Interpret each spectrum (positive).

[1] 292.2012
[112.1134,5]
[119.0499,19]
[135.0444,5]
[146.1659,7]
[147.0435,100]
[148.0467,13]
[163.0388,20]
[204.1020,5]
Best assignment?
Likely formula C16H25N3O2 ([M+H]+, ion C16H26N3O2+). tR 27 s.
Chance of each structure for C16H25N3O2 [M+H]+: p-Coumaroyl spermidine, NCCCNCCCCNC(=O)C=Cc1ccc(O)cc1: 0.18 | NCCCCNCCCNC(=O)C=Cc1ccc(O)cc1 (in silico): 0.16 | something else: 0.66
Annotated peaks: m/z 119.0499 C8H7O+ | m/z 135.0444 C8H7O2+ | m/z 146.1659 C7H20N3+ | m/z 147.0435 C9H7O2+ | m/z 204.1020 C12H14NO2+

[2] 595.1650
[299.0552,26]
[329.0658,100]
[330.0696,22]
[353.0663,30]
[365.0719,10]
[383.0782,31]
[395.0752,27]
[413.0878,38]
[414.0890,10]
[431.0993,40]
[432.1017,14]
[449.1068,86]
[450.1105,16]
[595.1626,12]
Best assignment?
Ion formula C27H31O15+; adduct and structure open. Class: Flavonoids. tR 173 s.
Annotated peaks: m/z 299.0552 C16H11O6+ | m/z 329.0658 C17H13O7+ | m/z 353.0663 C19H13O7+ | m/z 365.0719 C13H17O12+ | m/z 413.0878 C21H17O9+ | m/z 449.1068 C21H21O11+ | m/z 595.1626 C27H31O15+ (precursor)

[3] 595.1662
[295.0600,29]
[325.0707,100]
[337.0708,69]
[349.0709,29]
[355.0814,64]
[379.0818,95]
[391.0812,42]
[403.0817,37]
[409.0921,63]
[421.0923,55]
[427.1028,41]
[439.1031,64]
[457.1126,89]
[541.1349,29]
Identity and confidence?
Level 2: Vicenin 2 | C27H30O15 | [M+H]+ | o1c(-c2ccc(O)cc2)cc(=O)c2c(O)c(C3OC(CO)C(O)C(O)C3O)c(O)c(C3OC(CO)C(O)C(O)C3O)c12 The spectrum does not separate it from 5,7-dihydroxy-3-(4-hydroxyphenyl)-6,8-bis[3,4,5-trihydroxy-6-(hydroxymethyl)oxan-2-yl]chromen-4-one (O=c1c(-c2ccc(O)cc2)coc2c(C3OC(CO)C(O)C(O)C3O)c(O)c(C3OC(CO)C(O)C(O)C3O)c(O)c12). tR 201 s.
Annotated peaks: m/z 295.0600 C17H11O5+ | m/z 325.0707 C18H13O6+ | m/z 337.0708 C19H13O6+ | m/z 355.0814 C19H15O7+ | m/z 427.1028 C22H19O9+ | m/z 457.1126 C23H21O10+ | m/z 541.1349 C27H25O12+

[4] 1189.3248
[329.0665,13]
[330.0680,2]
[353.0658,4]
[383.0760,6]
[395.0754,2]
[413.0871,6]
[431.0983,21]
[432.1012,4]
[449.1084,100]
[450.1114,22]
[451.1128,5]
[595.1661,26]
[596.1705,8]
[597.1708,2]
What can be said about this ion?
Ion formula C54H61O30+; adduct and structure open. tR 214 s.
Chance of each structure for C27H30O15 [2M+H]+: 2''-O-rhamnosylisoorietin, CC1OC(OC2C(c3c(O)cc4oc(-c5ccc(O)c(O)c5)cc(=O)c4c3O)OC(CO)C(O)C2O)C(O)C(O)C1O: 0.08 | Orientin 2''-O-rhamnoside, CC1OC(OC2C(c3c(O)cc(O)c4c(=O)cc(-c5ccc(O)c(O)c5)oc34)OC(CO)C(O)C2O)C(O)C(O)C1O: 0.06 | CC1OC(OC2C(c3c(O)cc(O)c4c(=O)c(O)c(-c5ccc(O)cc5)oc34)OC(CO)C(O)C2O)C(O)C(O)C1O: 0.04 | something else: 0.82
Annotated peaks: m/z 329.0665 C17H13O7+ | m/z 353.0658 C19H13O7+ | m/z 383.0760 C20H15O8+ | m/z 413.0871 C21H17O9+ | m/z 431.0983 C21H19O10+ | m/z 449.1084 C21H21O11+

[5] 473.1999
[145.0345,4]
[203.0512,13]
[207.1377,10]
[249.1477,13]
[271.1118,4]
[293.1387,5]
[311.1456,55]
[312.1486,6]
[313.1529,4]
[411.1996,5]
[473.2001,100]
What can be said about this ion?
Likely formula C20H34O11 ([M+Na]+, ion C20H34NaO11+). tR 230 s.
Chance of each structure for C20H34O11 [M+Na]+: CC(CC=CCC(C)C(CC(=O)O)OC1OC(CO)C(O)C(O)C1O)C(O)CC(=O)O: 0.10 | something else: 0.90
Annotated peaks: m/z 207.1377 C13H19O2+ | m/z 249.1477 C15H21O3+ | m/z 311.1456 C14H24NaO6+ | m/z 411.1996 C19H32NaO8+ | m/z 473.2001 C20H34NaO11+ (precursor)

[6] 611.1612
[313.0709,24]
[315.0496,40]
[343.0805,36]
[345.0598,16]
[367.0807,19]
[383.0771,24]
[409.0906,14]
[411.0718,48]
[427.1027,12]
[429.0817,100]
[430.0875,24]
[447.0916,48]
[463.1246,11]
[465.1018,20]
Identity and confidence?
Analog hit: Vitexin-2''-O-rhamnoside | CC1OC(OC2C(c3c(O)cc(O)c4c(=O)cc(-c5ccc(O)cc5)oc34)OC(CO)C(O)C2O)C(O)C(O)C1O | [M+H]+ | delta +31.9898 | +O2. That gives C27H30O16 ([M+H]+). The link is tentative. tR 230 s.
Annotated peaks: m/z 313.0709 C17H13O6+ | m/z 315.0496 C16H11O7+ | m/z 343.0805 C18H15O7+ | m/z 345.0598 C17H13O8+ | m/z 367.0807 C20H15O7+ | m/z 383.0771 C20H15O8+ | m/z 429.0817 C21H17O10+ | m/z 447.0916 C21H19O11+ | m/z 465.1018 C21H21O12+

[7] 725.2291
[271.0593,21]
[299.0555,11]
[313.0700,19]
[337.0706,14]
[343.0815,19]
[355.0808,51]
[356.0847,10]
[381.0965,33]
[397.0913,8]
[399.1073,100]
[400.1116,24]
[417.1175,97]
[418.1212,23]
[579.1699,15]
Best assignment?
Likely formula C33H40O18 ([M+H]+, ion C33H41O18+). tR 237 s.
Annotated peaks: m/z 271.0593 C15H11O5+ | m/z 299.0555 C16H11O6+ | m/z 313.0700 C17H13O6+ | m/z 337.0706 C19H13O6+ | m/z 343.0815 C18H15O7+ | m/z 355.0808 C19H15O7+ | m/z 381.0965 C21H17O7+ | m/z 397.0913 C21H17O8+ | m/z 399.1073 C21H19O8+ | m/z 417.1175 C21H21O9+ | m/z 579.1699 C27H31O14+

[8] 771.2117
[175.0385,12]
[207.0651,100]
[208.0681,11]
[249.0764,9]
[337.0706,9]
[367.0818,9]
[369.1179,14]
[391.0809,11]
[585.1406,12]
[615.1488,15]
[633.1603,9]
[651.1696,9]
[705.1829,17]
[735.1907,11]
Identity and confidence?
Ion formula C37H39O18+; adduct and structure open. tR 237 s.
Annotated peaks: m/z 175.0385 C10H7O3+ | m/z 207.0651 C11H11O4+ | m/z 249.0764 C13H13O5+ | m/z 337.0706 C19H13O6+ | m/z 367.0818 C20H15O7+ | m/z 369.1179 C17H21O9+ | m/z 391.0809 C22H15O7+ | m/z 633.1603 C33H29O13+ | m/z 651.1696 C33H31O14+ | m/z 705.1829 C36H33O15+ | m/z 735.1907 C37H35O16+

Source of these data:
Source given for the study: food metagenome
MS platform: maXis
Sample: setting: food; material: mushroom plant leaf; method: C18 RP-UHPLC, positive mode, Bruker maXis Impact; extract: ethanol; food type: Mushroom_plant
Study: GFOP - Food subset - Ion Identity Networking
